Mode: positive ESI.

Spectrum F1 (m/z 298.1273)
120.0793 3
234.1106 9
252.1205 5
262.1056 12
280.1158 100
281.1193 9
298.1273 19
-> Ion C14H20NO6+, likely [M+H]+ of C14H19NO6; structure open. Class: Carboxylic acids and derivatives. Observed at 88 s.
Peaks: m/z 234.1106 C13H16NO3+; m/z 252.1205 C13H18NO4+; m/z 262.1056 C14H16NO4+; m/z 280.1158 C14H18NO5+; m/z 298.1273 precursor
Structure candidates for C14H19NO6 [M+H]+, most likely first: 24% O=C(O)C(Cc1ccccc1)NCC1(O)OCC(O)C1O; 19% O=C(O)C(Cc1ccccc1)NCC(=O)C(O)C(O)CO; 57% other

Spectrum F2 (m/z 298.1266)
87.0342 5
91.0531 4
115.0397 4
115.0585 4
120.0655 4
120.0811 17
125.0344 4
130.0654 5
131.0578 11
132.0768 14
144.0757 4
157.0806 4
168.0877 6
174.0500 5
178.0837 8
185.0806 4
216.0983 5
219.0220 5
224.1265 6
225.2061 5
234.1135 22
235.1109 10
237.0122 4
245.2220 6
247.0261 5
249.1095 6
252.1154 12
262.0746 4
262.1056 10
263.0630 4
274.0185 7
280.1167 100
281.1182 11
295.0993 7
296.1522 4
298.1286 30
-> Ion C14H20NO6+, likely [M+H]+ of C14H19NO6; structure open. Class: Carboxylic acids and derivatives. Observed at 89 s.
Peaks: m/z 91.0531 C7H7+; m/z 115.0397 C5H7O3+; m/z 120.0655 C4H10NO3+; m/z 120.0811 C8H10N+; m/z 130.0654 C9H8N+; m/z 185.0806 C9H13O4+; m/z 224.1265 C12H18NO3+; m/z 234.1135 C13H16NO3+; m/z 262.1056 C14H16NO4+; m/z 280.1167 C14H18NO5+; m/z 298.1286 precursor
Structure candidates for C14H19NO6 [M+H]+, most likely first: 24% O=C(O)C(Cc1ccccc1)NCC1(O)OCC(O)C1O; 19% O=C(O)C(Cc1ccccc1)NCC(=O)C(O)C(O)CO; 57% other

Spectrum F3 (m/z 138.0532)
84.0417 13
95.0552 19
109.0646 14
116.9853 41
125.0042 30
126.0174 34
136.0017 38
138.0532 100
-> Unknown. Observed at 93 s.

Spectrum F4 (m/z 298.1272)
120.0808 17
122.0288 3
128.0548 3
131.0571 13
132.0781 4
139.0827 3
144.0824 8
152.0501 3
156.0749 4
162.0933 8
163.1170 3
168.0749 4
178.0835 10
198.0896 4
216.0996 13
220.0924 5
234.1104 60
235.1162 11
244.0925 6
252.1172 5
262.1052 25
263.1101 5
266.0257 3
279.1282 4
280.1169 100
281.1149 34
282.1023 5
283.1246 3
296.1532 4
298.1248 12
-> Ion C14H20NO6+, likely [M+H]+ of C14H19NO6; structure open. Observed at 101 s.
Peaks: m/z 120.0808 C8H10N+; m/z 216.0996 C13H14NO2+; m/z 234.1104 C13H16NO3+; m/z 262.1052 C14H16NO4+; m/z 280.1169 C14H18NO5+; m/z 298.1248 precursor
Structure candidates for C14H19NO6 [M+H]+, most likely first: 24% O=C(O)C(Cc1ccccc1)NCC1(O)OCC(O)C1O; 19% O=C(O)C(Cc1ccccc1)NCC(=O)C(O)C(O)CO; 57% other

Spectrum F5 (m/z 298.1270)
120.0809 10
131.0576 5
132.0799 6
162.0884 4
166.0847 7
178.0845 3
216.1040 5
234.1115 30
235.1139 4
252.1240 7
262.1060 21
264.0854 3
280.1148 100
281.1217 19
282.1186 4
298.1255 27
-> Ion C14H20NO6+, likely [M+H]+ of C14H19NO6; structure open. Class: Carboxylic acids and derivatives. Observed at 102 s.
Peaks: m/z 120.0809 C8H10N+; m/z 132.0799 C9H10N+; m/z 166.0847 C9H12NO2+; m/z 234.1115 C13H16NO3+; m/z 252.1240 C13H18NO4+; m/z 262.1060 C14H16NO4+; m/z 280.1148 C14H18NO5+; m/z 298.1255 precursor
Structure candidates for C14H19NO6 [M+H]+, most likely first: 24% O=C(O)C(Cc1ccccc1)NCC1(O)OCC(O)C1O; 19% O=C(O)C(Cc1ccccc1)NCC(=O)C(O)C(O)CO; 57% other

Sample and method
Source: Mus musculus
Acquired on: maXis
Study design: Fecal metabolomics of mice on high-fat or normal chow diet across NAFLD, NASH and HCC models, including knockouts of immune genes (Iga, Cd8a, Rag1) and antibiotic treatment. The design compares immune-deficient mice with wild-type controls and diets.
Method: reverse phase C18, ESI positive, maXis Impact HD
Antibiotics: none
Time: 2 months
Extract: ethanol-water (9:1)
Material: feces
Strain: C57Bl/6
Treatment: normal chow diet
Study: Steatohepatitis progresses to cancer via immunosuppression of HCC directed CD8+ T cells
